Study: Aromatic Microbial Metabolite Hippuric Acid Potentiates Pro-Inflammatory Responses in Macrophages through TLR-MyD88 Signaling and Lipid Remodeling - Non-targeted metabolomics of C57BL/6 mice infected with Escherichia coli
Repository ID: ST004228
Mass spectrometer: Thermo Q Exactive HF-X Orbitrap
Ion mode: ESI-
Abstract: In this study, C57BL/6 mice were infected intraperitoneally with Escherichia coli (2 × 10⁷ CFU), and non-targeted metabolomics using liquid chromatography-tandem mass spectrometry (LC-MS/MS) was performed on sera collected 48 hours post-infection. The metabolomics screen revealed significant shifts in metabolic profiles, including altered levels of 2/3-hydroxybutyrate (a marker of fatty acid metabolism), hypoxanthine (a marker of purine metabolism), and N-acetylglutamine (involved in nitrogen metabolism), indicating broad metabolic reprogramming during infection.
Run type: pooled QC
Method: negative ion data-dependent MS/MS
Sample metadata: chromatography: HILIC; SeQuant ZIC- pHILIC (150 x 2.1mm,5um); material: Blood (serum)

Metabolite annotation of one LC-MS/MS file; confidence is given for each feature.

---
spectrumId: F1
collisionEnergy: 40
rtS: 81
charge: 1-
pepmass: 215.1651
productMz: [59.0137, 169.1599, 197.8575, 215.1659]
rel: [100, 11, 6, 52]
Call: Composition C12H23O3-; not identified further. Confidence 1.00.
Peak assignments: m/z 59.0137 C2H3O2- loss of C10H20O; m/z 169.1599 C11H21O- loss of CH2O2; m/z 215.1659 precursor

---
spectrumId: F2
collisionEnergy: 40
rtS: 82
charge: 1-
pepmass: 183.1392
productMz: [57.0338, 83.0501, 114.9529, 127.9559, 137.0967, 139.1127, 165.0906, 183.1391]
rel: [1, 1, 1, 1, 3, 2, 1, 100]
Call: Likely formula C11H20O2 ([M-H]-, ion C11H19O2-). Confidence 0.96.
Peak assignments: m/z 57.0338 C3H5O- loss of C8H14O; m/z 83.0501 C5H7O- loss of C6H12O; m/z 137.0967 C9H13O- loss of C2H6O; m/z 139.1127 C9H15O- loss of C2H4O; m/z 183.1391 precursor
Possible structures for C11H20O2 [M-H]- (probability): 4,8-dimethylnon-7-enoic acid, CC(C)=CCCC(C)CCC(=O)O: 11%; 1-(2-hydroxypropyl)-2-methylcyclohexane-1-carbaldehyde, CC(O)CC1(C=O)CCCCC1C: 3%; something else: 86%

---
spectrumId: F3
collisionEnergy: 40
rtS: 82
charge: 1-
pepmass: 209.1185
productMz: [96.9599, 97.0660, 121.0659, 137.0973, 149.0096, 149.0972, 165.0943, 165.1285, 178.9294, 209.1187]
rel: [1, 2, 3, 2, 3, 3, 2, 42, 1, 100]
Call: Composition C12H17O3-; not identified further. Confidence 1.00.
Peak assignments: m/z 97.0660 C6H9O- loss of C6H8O2; m/z 121.0659 C8H9O- loss of C4H8O2; m/z 137.0973 C9H13O- loss of C3H4O2; m/z 149.0972 C10H13O- loss of C2H4O2; m/z 165.1285 C11H17O- loss of CO2; m/z 209.1187 precursor

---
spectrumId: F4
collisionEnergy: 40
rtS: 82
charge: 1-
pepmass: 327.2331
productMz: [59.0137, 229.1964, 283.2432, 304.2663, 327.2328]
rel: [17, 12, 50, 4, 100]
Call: [M-H]- of FA 22:6, C22H32O2. Confidence 0.95.
Peak assignments: m/z 59.0137 C2H3O2-; m/z 229.1964 C17H25- loss of C5H6O2; m/z 283.2432 C21H31- loss of CO2; m/z 327.2328 precursor

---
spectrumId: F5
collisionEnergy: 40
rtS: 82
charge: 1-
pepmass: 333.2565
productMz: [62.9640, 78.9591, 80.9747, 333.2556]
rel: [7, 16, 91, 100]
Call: Likely formula C18H39O3P ([M-H]-, ion C18H38O3P-). Confidence 0.95.
Peak assignments: m/z 78.9591 O3P-; m/z 80.9747 H2O3P-; m/z 333.2556 precursor
Possible structures for C18H39O3P [M-H]- (probability): CCCCCCCCCCCCCCCCCCO[PH](=O)O: 29%; octadecan-3-yl dihydrogen phosphite, CCCCCCCCCCCCCCCC(CC)OP(O)O: 3%; CC(C)CCCCCCCCCCCCCCCOP(O)O (in silico): 3%; something else: 65%
